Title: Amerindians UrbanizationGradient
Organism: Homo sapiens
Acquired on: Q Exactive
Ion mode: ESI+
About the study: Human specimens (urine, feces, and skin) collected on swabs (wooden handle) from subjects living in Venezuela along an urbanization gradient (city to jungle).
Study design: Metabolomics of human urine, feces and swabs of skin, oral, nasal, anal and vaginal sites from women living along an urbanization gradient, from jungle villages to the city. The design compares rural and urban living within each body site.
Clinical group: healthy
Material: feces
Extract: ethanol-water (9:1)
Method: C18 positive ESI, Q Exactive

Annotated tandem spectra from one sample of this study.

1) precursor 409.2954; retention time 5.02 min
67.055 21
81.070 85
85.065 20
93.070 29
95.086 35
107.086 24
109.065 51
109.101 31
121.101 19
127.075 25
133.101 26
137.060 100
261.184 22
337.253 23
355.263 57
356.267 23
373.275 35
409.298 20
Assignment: The ion is best explained as C24H41O5+.
Peak formulas, by exact mass: 67.055 C5H7+ | 81.070 C6H9+ | 85.065 C5H9O+ | 93.070 C7H9+ | 95.086 C7H11+ | 107.086 C8H11+ | 109.065 C7H9O+ | 109.101 C8H13+ | 127.075 C7H11O2+ | 133.101 C10H13+ | 137.060 C8H9O2+ | 261.184 C17H25O2+ | 337.253 C24H33O+ loss of H8O4 | 355.263 C24H35O2+ loss of 3 H2O | 373.275 C24H37O3+ loss of 2 H2O | 409.298 C24H41O5+ precursor

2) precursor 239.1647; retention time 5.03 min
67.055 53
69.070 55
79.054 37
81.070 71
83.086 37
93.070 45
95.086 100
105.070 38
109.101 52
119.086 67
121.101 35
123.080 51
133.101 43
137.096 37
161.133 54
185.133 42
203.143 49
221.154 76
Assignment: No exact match. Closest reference: FA 18:2;O3 ([M+H-2H2O]+ 293.2111), shifted by -54.0470 (-C4H6). That gives C14H23O3+. Treat the relationship as a lead only.
Peak formulas, by exact mass: 67.055 C5H7+ | 69.070 C5H9+ | 79.054 C6H7+ | 81.070 C6H9+ | 83.086 C6H11+ | 93.070 C7H9+ | 95.086 C7H11+ | 105.070 C8H9+ | 109.101 C8H13+ | 119.086 C9H11+ | 123.080 C8H11O+ | 133.101 C10H13+ | 137.096 C9H13O+ | 161.133 C12H17+ loss of C2H6O3 | 185.133 C14H17+ loss of 3 H2O | 203.143 C14H19O+ loss of 2 H2O | 221.154 C14H21O2+ loss of H2O

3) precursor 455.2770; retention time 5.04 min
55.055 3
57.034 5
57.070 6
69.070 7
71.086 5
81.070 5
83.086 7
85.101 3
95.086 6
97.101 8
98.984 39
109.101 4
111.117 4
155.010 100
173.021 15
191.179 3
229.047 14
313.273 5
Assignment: Ion C21H44O8P+, likely [M+H]+ of C21H43O8P; structure open. Class: Glycerophospholipids. Confidence 0.96.
Peak formulas, by exact mass: 57.034 C3H5O+ | 57.070 C4H9+ | 69.070 C5H9+ | 71.086 C5H11+ | 81.070 C6H9+ | 83.086 C6H11+ | 95.086 C7H11+ | 97.101 C7H13+ | 98.984 H4O4P+ | 109.101 C8H13+ | 111.117 C8H15+ | 155.010 C3H8O5P+ | 173.021 C3H10O6P+ | 229.047 C6H14O7P+ | 313.273 C19H37O3+

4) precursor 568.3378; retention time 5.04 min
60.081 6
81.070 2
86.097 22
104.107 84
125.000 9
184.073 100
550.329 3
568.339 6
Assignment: Lipid: LPC 22:6 (C30H50NO7P, [M+H]+).
Peak formulas, by exact mass: 60.081 C3H10N+ | 86.097 C5H12N+ | 104.107 C5H14NO+ | 125.000 C2H6O4P+ | 184.073 C5H15NO4P+ | 568.339 C30H51NO7P+ precursor

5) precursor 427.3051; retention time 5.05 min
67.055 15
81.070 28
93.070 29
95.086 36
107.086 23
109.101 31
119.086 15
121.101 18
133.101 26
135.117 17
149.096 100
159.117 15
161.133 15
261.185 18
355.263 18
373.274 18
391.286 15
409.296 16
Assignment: Best ion formula, uncertain: C24H43O6+. Another ion of the same compound would help confirm this. Confidence 0.87.
Peak formulas, by exact mass: 67.055 C5H7+ | 81.070 C6H9+ | 93.070 C7H9+ | 95.086 C7H11+ | 107.086 C8H11+ | 109.101 C8H13+ | 119.086 C9H11+ | 133.101 C10H13+ | 135.117 C10H15+ | 149.096 C10H13O+ | 159.117 C12H15+ | 161.133 C12H17+ | 355.263 C24H35O2+ loss of H8O4 | 373.274 C24H37O3+ loss of 3 H2O | 391.286 C24H39O4+ loss of 2 H2O | 409.296 C24H41O5+ loss of H2O

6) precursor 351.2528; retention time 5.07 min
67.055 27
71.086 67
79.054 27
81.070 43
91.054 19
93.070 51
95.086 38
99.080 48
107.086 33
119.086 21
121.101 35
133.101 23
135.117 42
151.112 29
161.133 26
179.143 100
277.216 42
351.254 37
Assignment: The ion is C21H35O4+. Confidence 1.00.
Peak formulas, by exact mass: 67.055 C5H7+ | 71.086 C5H11+ | 79.054 C6H7+ | 81.070 C6H9+ | 91.054 C7H7+ | 93.070 C7H9+ | 95.086 C7H11+ | 99.080 C6H11O+ | 107.086 C8H11+ | 119.086 C9H11+ | 133.101 C10H13+ | 135.117 C10H15+ | 151.112 C10H15O+ | 161.133 C12H17+ | 179.143 C12H19O+ | 277.216 C18H29O2+ loss of C3H6O2 | 351.254 C21H35O4+ precursor

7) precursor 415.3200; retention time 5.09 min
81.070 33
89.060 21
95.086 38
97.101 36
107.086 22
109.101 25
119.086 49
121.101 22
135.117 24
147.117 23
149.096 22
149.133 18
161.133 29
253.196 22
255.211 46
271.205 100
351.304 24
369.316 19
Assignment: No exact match. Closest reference: 24-oxocholesterol (LMST01010133), CC(C)C(=O)CCC(C)C1CCC2C3CC=C4CC(O)CCC4(C)C3CCC12C ([M+H-H2O]+ 383.3308), shifted by +31.9898 (+O2). Ion formula C27H43O3+. The link is tentative.
Peak formulas, by exact mass: 81.070 C6H9+ | 95.086 C7H11+ | 107.086 C8H11+ | 109.101 C8H13+ | 119.086 C9H11+ | 135.117 C10H15+ | 147.117 C11H15+ | 149.133 C11H17+ | 161.133 C12H17+ | 253.196 C19H25+ | 255.211 C19H27+

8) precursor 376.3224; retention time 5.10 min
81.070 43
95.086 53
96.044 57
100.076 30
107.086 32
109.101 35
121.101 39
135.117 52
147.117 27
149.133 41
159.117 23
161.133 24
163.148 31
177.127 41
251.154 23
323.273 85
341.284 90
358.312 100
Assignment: The ion is C24H42NO2+. Confidence 1.00.
Peak formulas, by exact mass: 81.070 C6H9+ | 95.086 C7H11+ | 96.044 C5H6NO+ | 100.076 C5H10NO+ | 107.086 C8H11+ | 109.101 C8H13+ | 135.117 C10H15+ | 147.117 C11H15+ | 149.133 C11H17+ | 159.117 C12H15+ | 161.133 C12H17+ | 163.148 C12H19+ | 177.127 C12H17O+ | 323.273 C24H35+ loss of 2 H2O + NH3 | 341.284 C24H37O+ loss of H2O + NH3 | 358.312 C24H40NO+ loss of H2O

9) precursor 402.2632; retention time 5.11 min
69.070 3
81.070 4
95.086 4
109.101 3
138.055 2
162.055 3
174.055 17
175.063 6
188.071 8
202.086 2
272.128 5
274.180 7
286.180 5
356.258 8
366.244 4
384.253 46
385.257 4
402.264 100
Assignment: Ion C24H36NO4+, likely [M+H]+ of C24H35NO4; structure open. Confidence 0.83.
Peak formulas, by exact mass: 69.070 C5H9+ | 81.070 C6H9+ | 95.086 C7H11+ | 109.101 C8H13+ | 138.055 C7H8NO2+ | 162.055 C9H8NO2+ | 174.055 C10H8NO2+ | 175.063 C10H9NO2+• | 188.071 C11H10NO2+ | 202.086 C12H12NO2+ | 272.128 C16H18NO3+ | 274.180 C17H24NO2+ | 286.180 C18H24NO2+ | 356.258 C23H34NO2+ loss of CH2O2 | 366.244 C24H32NO2+ loss of 2 H2O | 384.253 C24H34NO3+ loss of H2O | 402.264 C24H36NO4+ precursor

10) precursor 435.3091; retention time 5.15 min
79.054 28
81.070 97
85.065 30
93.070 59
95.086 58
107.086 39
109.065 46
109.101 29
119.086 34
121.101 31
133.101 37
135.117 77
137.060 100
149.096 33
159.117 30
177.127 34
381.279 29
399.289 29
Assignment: Best ion formula, uncertain: C26H43O5+. Confidence 0.78.
Peak formulas, by exact mass: 79.054 C6H7+ | 81.070 C6H9+ | 85.065 C5H9O+ | 93.070 C7H9+ | 95.086 C7H11+ | 107.086 C8H11+ | 109.065 C7H9O+ | 109.101 C8H13+ | 119.086 C9H11+ | 133.101 C10H13+ | 135.117 C10H15+ | 137.060 C8H9O2+ | 149.096 C10H13O+ | 159.117 C12H15+ | 177.127 C12H17O+ | 381.279 C26H37O2+ loss of 3 H2O | 399.289 C26H39O3+ loss of 2 H2O

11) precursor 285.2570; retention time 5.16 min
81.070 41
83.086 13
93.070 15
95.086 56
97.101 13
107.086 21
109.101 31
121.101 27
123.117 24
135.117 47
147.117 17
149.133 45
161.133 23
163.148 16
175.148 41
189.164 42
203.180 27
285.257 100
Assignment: The ion is C21H33+. Confidence 1.00.
Peak formulas, by exact mass: 81.070 C6H9+ | 83.086 C6H11+ | 93.070 C7H9+ | 95.086 C7H11+ | 97.101 C7H13+ | 107.086 C8H11+ | 109.101 C8H13+ | 123.117 C9H15+ | 135.117 C10H15+ | 147.117 C11H15+ | 149.133 C11H17+ | 161.133 C12H17+ | 163.148 C12H19+ | 175.148 C13H19+ | 189.164 C14H21+ loss of C7H12 | 203.180 C15H23+ loss of C6H10 | 285.257 C21H33+ precursor
Ranked candidates: pregnanediol, CC(O)C1CCC2C3CCC4CC(O)CCC4(C)C3CCC12C as [M+H-2H2O]+ (30%) | C=C1CCC(=CC=C2CCCC3(C)C(C)CCC23)CC1C as [M+H]+ (6%) | bolasterone m, CC1CC2CC(O)CCC2(C)C2CCC3(C)C(CCC3(C)O)C12 as [M+H-2H2O]+ (3%) | not listed (61%)

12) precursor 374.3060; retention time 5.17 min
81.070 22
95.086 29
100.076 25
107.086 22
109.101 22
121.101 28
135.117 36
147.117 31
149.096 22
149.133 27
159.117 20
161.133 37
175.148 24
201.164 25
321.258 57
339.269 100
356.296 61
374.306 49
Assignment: Best ion formula, uncertain: C24H40NO2+. Confidence 0.70.
Peak formulas, by exact mass: 81.070 C6H9+ | 95.086 C7H11+ | 100.076 C5H10NO+ | 107.086 C8H11+ | 109.101 C8H13+ | 135.117 C10H15+ | 147.117 C11H15+ | 149.096 C10H13O+ | 149.133 C11H17+ | 159.117 C12H15+ | 161.133 C12H17+ | 175.148 C13H19+ | 201.164 C15H21+ | 321.258 C24H33+ loss of 2 H2O + NH3 | 339.269 C24H35O+ loss of H2O + NH3 | 356.296 C24H38NO+ loss of H2O | 374.306 C24H40NO2+ precursor

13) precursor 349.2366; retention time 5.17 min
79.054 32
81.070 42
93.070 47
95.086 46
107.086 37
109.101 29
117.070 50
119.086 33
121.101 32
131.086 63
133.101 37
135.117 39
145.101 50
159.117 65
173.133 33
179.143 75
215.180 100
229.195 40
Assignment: The ion is C21H33O4+. Confidence 1.00.
Peak formulas, by exact mass: 79.054 C6H7+ | 81.070 C6H9+ | 93.070 C7H9+ | 95.086 C7H11+ | 107.086 C8H11+ | 109.101 C8H13+ | 117.070 C9H9+ | 119.086 C9H11+ | 131.086 C10H11+ | 133.101 C10H13+ | 135.117 C10H15+ | 145.101 C11H13+ | 159.117 C12H15+ | 173.133 C13H17+ | 179.143 C12H19O+ | 215.180 C16H23+ | 229.195 C17H25+

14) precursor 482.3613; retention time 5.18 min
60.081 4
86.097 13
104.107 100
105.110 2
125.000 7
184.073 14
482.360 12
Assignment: [M+H]+ of LPC O-16:0, C24H52NO6P; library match, given at the level the spectrum supports.
Peak formulas, by exact mass: 60.081 C3H10N+ | 86.097 C5H12N+ | 104.107 C5H14NO+ | 125.000 C2H6O4P+ | 184.073 C5H15NO4P+ | 482.360 C24H53NO6P+ precursor

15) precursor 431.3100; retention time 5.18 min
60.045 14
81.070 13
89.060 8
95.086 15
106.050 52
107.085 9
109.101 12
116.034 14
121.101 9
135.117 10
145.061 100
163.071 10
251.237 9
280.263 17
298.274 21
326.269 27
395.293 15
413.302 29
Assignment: Ion C22H43N2O6+, likely [M+H]+ of C22H42N2O6; structure open. Class: Carboxylic acids and derivatives. Confidence 0.96.
Peak formulas, by exact mass: 60.045 C2H6NO+ | 81.070 C6H9+ | 95.086 C7H11+ | 106.050 C3H8NO3+ | 107.085 C8H11+ | 109.101 C8H13+ | 116.034 C4H6NO3+ | 135.117 C10H15+ | 145.061 C5H9N2O3+ | 163.071 C5H11N2O4+ | 251.237 C17H31O+ | 280.263 C18H34NO+ | 298.274 C18H36NO2+ | 326.269 C19H36NO3+ | 395.293 C22H39N2O4+ loss of 2 H2O | 413.302 C22H41N2O5+ loss of H2O
Ranked candidates for C22H42N2O6 [M+H]+: N-3-hydroxy-13-methyl-hexadecanoyl glycyl-serine, CC(C)CCCCCCCCCCCC(O)CC(=O)NCC(=O)NC(CO)C(=O)O (30%) | CCCCCCCCCCCCCCC(O)CC(=O)NCC(=O)NC(CO)C(=O)O (in silico) (3%) | CCCC(C)CCCCCCCCCC(O)CC(=O)NCC(=O)NC(CO)C(=O)O (3%) | not listed (64%)

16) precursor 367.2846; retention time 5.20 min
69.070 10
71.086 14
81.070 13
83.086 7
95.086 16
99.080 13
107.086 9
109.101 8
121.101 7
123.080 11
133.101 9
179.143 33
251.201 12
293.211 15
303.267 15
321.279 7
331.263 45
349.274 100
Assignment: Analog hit: FA 18:2;O | [M+H]+ | delta +70.0419 | +C4H6O. Formula C22H38O4, [M+H]+. The scaffold is a hypothesis.
Peak formulas, by exact mass: 81.070 C6H9+ | 83.086 C6H11+ | 95.086 C7H11+ | 99.080 C6H11O+ | 107.086 C8H11+ | 109.101 C8H13+ | 133.101 C10H13+ | 179.143 C12H19O+ | 251.201 C16H27O2+ | 293.211 C18H29O3+ loss of C4H10O | 303.267 C21H35O+ loss of CH2O2 + H2O | 321.279 C21H37O2+ loss of CH2O2 | 331.263 C22H35O2+ loss of 2 H2O | 349.274 C22H37O3+ loss of H2O

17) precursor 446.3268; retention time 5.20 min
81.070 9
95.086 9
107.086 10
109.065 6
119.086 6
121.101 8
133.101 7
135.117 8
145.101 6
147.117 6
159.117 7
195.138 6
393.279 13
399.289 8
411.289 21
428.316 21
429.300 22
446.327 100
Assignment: The ion is C27H44NO4+. Confidence 1.00.
Peak formulas, by exact mass: 81.070 C6H9+ | 95.086 C7H11+ | 107.086 C8H11+ | 109.065 C7H9O+ | 119.086 C9H11+ | 133.101 C10H13+ | 135.117 C10H15+ | 145.101 C11H13+ | 147.117 C11H15+ | 159.117 C12H15+ | 195.138 C12H19O2+ | 393.279 C27H37O2+ loss of 2 H2O + NH3 | 399.289 C26H39O3+ loss of CH5NO | 411.289 C27H39O3+ loss of H2O + NH3 | 428.316 C27H42NO3+ loss of H2O | 429.300 C27H41O4+ loss of NH3 | 446.327 C27H44NO4+ precursor

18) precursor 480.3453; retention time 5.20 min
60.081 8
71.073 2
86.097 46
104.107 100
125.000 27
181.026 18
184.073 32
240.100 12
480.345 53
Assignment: The ion is C24H51NO6P+. Class: Glycerophospholipids. Confidence 1.00.
Peak formulas, by exact mass: 60.081 C3H10N+ | 86.097 C5H12N+ | 104.107 C5H14NO+ | 125.000 C2H6O4P+ | 181.026 C5H10O5P+ | 184.073 C5H15NO4P+ | 240.100 C8H19NO5P+ | 480.345 C24H51NO6P+ precursor

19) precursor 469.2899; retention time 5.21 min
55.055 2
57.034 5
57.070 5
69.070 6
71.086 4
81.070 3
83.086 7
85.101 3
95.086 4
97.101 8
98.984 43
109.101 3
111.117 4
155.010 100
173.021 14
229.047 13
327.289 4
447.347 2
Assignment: Lipid LPG O-16:1 (C22H45O8P, [M+H]+); chains and positions are not fixed. Confidence 0.93.
Peak formulas, by exact mass: 57.034 C3H5O+ | 57.070 C4H9+ | 69.070 C5H9+ | 71.086 C5H11+ | 83.086 C6H11+ | 95.086 C7H11+ | 97.101 C7H13+ | 98.984 H4O4P+ | 155.010 C3H8O5P+ | 173.021 C3H10O6P+ | 229.047 C6H14O7P+ | 327.289 C20H39O3+

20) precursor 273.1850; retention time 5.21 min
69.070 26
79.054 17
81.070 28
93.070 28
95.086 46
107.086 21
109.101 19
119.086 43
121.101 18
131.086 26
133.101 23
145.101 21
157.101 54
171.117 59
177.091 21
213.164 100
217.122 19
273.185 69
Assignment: The ion is C18H25O2+. Confidence 1.00.
Peak formulas, by exact mass: 69.070 C5H9+ | 79.054 C6H7+ | 81.070 C6H9+ | 93.070 C7H9+ | 95.086 C7H11+ | 107.086 C8H11+ | 109.101 C8H13+ | 119.086 C9H11+ | 131.086 C10H11+ | 133.101 C10H13+ | 145.101 C11H13+ | 157.101 C12H13+ | 171.117 C13H15+ | 177.091 C11H13O2+ loss of C7H12 | 213.164 C16H21+ loss of C2H4O2 | 217.122 C14H17O2+ loss of C4H8 | 273.185 C18H25O2+ precursor

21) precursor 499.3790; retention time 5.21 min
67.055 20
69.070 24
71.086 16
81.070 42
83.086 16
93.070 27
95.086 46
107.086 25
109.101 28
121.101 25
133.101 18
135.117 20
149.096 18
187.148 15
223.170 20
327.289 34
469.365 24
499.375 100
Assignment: The ion is C32H51O4+. Class: Prenol lipids. Confidence 1.00.
Peak formulas, by exact mass: 67.055 C5H7+ | 69.070 C5H9+ | 71.086 C5H11+ | 81.070 C6H9+ | 83.086 C6H11+ | 93.070 C7H9+ | 95.086 C7H11+ | 107.086 C8H11+ | 109.101 C8H13+ | 133.101 C10H13+ | 135.117 C10H15+ | 149.096 C10H13O+ | 187.148 C14H19+ | 223.170 C14H23O2+ | 327.289 C20H39O3+ | 469.365 C31H49O3+ loss of CH2O | 499.375 C32H51O4+ precursor

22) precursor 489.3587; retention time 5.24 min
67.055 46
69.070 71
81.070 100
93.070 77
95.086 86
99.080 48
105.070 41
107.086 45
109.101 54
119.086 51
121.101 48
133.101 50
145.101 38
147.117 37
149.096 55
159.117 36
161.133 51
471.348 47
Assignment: The ion is C30H49O5+. Confidence 0.99.
Peak formulas, by exact mass: 67.055 C5H7+ | 69.070 C5H9+ | 81.070 C6H9+ | 93.070 C7H9+ | 95.086 C7H11+ | 99.080 C6H11O+ | 105.070 C8H9+ | 107.086 C8H11+ | 109.101 C8H13+ | 119.086 C9H11+ | 133.101 C10H13+ | 145.101 C11H13+ | 147.117 C11H15+ | 149.096 C10H13O+ | 159.117 C12H15+ | 161.133 C12H17+ | 471.348 C30H47O4+ loss of H2O

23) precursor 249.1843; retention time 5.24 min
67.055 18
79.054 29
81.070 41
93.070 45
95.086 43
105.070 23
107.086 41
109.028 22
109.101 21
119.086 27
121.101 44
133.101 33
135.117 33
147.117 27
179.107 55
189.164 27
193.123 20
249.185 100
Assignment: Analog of FA 20:4; mass difference -56.0626, -C4H8. Ion C16H25O2+, neutral C16H24O2. Suggests C4H8 fewer (shorter chain). The formula is firmer than the structure.
Peak formulas, by exact mass: 67.055 C5H7+ | 79.054 C6H7+ | 81.070 C6H9+ | 93.070 C7H9+ | 95.086 C7H11+ | 105.070 C8H9+ | 107.086 C8H11+ | 109.101 C8H13+ | 119.086 C9H11+ | 133.101 C10H13+ | 135.117 C10H15+ | 147.117 C11H15+ | 179.107 C11H15O2+ loss of C5H10 | 189.164 C14H21+ loss of C2H4O2 | 193.123 C12H17O2+ loss of C4H8 | 249.185 C16H25O2+ precursor

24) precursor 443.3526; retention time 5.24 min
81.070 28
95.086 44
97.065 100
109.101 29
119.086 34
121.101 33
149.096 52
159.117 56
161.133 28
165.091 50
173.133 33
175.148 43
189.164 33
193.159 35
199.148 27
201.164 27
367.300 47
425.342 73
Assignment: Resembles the [M+H]+ spectrum of 22-Hydoxy-2-hopen-1-one (CC(C)(O)C1CCC2(C)C1CCC1(C)C2CCC2C3(C)C(=O)C=CC(C)(C)C3CCC21C, m/z 441.3727); the precursor differs by +O -CH2. So [M+H]+ of C29H46O3. The scaffold is a hypothesis.
Peak formulas, by exact mass: 81.070 C6H9+ | 95.086 C7H11+ | 97.065 C6H9O+ | 109.101 C8H13+ | 119.086 C9H11+ | 149.096 C10H13O+ | 159.117 C12H15+ | 161.133 C12H17+ | 173.133 C13H17+ | 175.148 C13H19+ | 189.164 C14H21+ | 193.159 C13H21O+ | 199.148 C15H19+ | 201.164 C15H21+ | 367.300 C26H39O+ loss of C3H8O2 | 425.342 C29H45O2+ loss of H2O

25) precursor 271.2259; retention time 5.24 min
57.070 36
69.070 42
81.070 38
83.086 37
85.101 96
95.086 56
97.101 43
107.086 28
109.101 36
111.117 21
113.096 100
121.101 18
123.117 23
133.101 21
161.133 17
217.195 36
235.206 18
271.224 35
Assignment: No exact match. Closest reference: 9,10-Dihydroxystearic acid, CCCCCCCCC(O)C(O)CCCCCCCC(=O)O ([M+H-H2O]+ 299.2581), shifted by -28.0313 (-C2H4). That gives C16H31O3+. The scaffold is a hypothesis.
Peak formulas, by exact mass: 57.070 C4H9+ | 69.070 C5H9+ | 81.070 C6H9+ | 83.086 C6H11+ | 85.101 C6H13+ | 95.086 C7H11+ | 97.101 C7H13+ | 109.101 C8H13+ | 111.117 C8H15+ | 113.096 C7H13O+ | 123.117 C9H15+ | 133.101 C10H13+ | 217.195 C16H25+ loss of 3 H2O | 235.206 C16H27O+ loss of 2 H2O | 271.224 C16H31O3+ precursor

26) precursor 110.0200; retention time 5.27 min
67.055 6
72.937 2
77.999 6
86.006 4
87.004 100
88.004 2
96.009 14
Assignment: Unassigned.

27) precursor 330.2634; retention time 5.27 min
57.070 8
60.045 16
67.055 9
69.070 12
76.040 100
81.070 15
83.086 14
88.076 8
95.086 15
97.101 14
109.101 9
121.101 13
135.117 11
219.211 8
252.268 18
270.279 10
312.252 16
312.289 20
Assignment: 3-hydroxyhexadecanoyl glycine, C18H35NO4, [M+H]+, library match (level 2). SMILES CCCCCCCCCCCCCC(O)CC(=O)NCC(=O)O Branching and double-bond position are not determined by this spectrum.
Peak formulas, by exact mass: 57.070 C4H9+ | 67.055 C5H7+ | 69.070 C5H9+ | 76.040 C2H6NO2+ | 81.070 C6H9+ | 83.086 C6H11+ | 95.086 C7H11+ | 97.101 C7H13+ | 109.101 C8H13+ | 135.117 C10H15+ | 219.211 C16H27+ | 312.252 C18H34NO3+ loss of H2O

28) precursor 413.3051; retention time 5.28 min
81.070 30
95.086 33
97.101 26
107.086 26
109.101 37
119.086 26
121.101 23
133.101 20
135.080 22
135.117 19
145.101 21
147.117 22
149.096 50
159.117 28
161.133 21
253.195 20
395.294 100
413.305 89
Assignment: The ion is C27H41O3+. Class: Steroids and steroid derivatives. Confidence 1.00.
Peak formulas, by exact mass: 81.070 C6H9+ | 95.086 C7H11+ | 97.101 C7H13+ | 107.086 C8H11+ | 109.101 C8H13+ | 119.086 C9H11+ | 133.101 C10H13+ | 135.080 C9H11O+ | 135.117 C10H15+ | 145.101 C11H13+ | 147.117 C11H15+ | 149.096 C10H13O+ | 159.117 C12H15+ | 161.133 C12H17+ | 253.195 C19H25+ | 395.294 C27H39O2+ loss of H2O | 413.305 C27H41O3+ precursor
Ranked candidates for C27H40O3 [M+H]+: Calcipotriol, C=C1C(=CC=C2CCCC3(C)C2CCC3C(C)C=CC(O)C2CC2)CC(O)CC1O (10%) | not listed (90%)

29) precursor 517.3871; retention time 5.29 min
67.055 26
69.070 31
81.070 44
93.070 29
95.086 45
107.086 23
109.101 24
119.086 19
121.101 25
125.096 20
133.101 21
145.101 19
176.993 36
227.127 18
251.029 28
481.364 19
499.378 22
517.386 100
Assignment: The ion is C32H53O5+. Confidence 0.99.
Peak formulas, by exact mass: 67.055 C5H7+ | 69.070 C5H9+ | 81.070 C6H9+ | 93.070 C7H9+ | 95.086 C7H11+ | 107.086 C8H11+ | 109.101 C8H13+ | 119.086 C9H11+ | 125.096 C8H13O+ | 133.101 C10H13+ | 145.101 C11H13+ | 227.127 C12H19O4+ | 499.378 C32H51O4+ loss of H2O | 517.386 C32H53O5+ precursor
Ranked candidates for C32H54O6 [M+H-H2O]+: C=CC=CC(C)C1OC(=O)CCC=CC(C)C(O)CC(O)C=CC(C)C(O)C(C)CC(C)CCC(O)C1C (10%) | not listed (90%)
